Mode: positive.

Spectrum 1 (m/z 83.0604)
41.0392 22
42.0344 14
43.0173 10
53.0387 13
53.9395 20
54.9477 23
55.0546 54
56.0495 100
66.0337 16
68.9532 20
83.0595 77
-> Likely formula C4H6N2 ([M+H]+, ion C4H7N2+).
Annotated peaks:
  83.0595 C4H7N2+ (precursor)
  66.0337 C4H4N+ loss of NH3
  56.0495 C3H6N+ loss of HCN
  42.0344 C2H4N+ loss of C2H3N
  41.0392 C3H5+ loss of CH2N2

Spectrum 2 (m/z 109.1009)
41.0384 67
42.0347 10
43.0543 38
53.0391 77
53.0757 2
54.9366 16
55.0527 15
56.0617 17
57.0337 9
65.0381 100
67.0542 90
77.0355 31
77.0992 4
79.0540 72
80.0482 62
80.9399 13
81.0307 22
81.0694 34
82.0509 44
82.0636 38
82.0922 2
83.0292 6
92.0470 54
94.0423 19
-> Ion formula C8H13+; adduct and structure open.
Annotated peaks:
  81.0694 C6H9+ loss of C2H4
  79.0540 C6H7+ loss of C2H6
  67.0542 C5H7+ loss of C3H6
  65.0381 C5H5+ loss of C3H8
  53.0391 C4H5+ loss of C4H8
  43.0543 C3H7+ loss of C5H6
  41.0384 C3H5+ loss of C5H8

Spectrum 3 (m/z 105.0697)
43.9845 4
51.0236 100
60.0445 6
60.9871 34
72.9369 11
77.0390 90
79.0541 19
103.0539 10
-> Ion formula C8H9+; adduct and structure open.
Annotated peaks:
  79.0541 C6H7+ loss of C2H2
  77.0390 C6H5+ loss of C2H4
  51.0236 C4H3+ loss of C4H6

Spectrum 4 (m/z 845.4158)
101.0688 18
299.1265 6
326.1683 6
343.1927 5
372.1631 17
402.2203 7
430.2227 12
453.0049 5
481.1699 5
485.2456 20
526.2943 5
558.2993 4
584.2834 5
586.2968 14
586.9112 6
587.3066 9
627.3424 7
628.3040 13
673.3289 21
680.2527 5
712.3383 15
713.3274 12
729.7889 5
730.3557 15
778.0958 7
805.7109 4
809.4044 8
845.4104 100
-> Not annotated.

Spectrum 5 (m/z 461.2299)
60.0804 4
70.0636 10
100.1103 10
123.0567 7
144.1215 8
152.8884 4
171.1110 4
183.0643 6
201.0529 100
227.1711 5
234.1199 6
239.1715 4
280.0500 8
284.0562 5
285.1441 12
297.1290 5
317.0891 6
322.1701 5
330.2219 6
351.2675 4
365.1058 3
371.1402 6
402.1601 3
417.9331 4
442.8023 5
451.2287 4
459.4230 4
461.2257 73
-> Unassigned.

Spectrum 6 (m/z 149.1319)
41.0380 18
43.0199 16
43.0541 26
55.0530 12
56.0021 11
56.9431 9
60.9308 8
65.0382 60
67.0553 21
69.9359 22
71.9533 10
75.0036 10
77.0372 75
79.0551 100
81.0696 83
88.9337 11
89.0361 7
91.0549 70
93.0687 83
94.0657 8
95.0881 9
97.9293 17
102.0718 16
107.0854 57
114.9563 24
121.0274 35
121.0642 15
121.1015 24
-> Ion formula C11H17+; adduct and structure open.
Annotated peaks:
  121.1015 C9H13+ loss of C2H4
  107.0854 C8H11+ loss of C3H6
  91.0549 C7H7+ loss of C4H10
  81.0696 C6H9+ loss of C5H8
  79.0551 C6H7+ loss of C5H10
  65.0382 C5H5+ loss of C6H12
  43.0541 C3H7+
  41.0380 C3H5+

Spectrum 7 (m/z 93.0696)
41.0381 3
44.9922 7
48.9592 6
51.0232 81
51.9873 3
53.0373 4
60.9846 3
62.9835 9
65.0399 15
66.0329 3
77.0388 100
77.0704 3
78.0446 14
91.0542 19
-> Ion formula C7H9+; adduct and structure open.
Annotated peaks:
  77.0388 C6H5+ loss of CH4
  51.0232 C4H3+ loss of C3H6

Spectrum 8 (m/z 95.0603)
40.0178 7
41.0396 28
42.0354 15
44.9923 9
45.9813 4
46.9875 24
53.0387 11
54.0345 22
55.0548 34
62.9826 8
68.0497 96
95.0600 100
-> Likely formula C5H6N2 ([M+H]+, ion C5H7N2+).
Annotated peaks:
  95.0600 C5H7N2+ (precursor)
  68.0497 C4H6N+ loss of HCN
  55.0548 C4H7+ loss of CN2
  54.0345 C3H4N+ loss of C2H3N
  53.0387 C4H5+ loss of CH2N2
  40.0178 C2H2N+ loss of C3H5N

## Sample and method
Organism: Homo sapiens
Mass spectrometer: 6545 Q-TOF LC/MS
Study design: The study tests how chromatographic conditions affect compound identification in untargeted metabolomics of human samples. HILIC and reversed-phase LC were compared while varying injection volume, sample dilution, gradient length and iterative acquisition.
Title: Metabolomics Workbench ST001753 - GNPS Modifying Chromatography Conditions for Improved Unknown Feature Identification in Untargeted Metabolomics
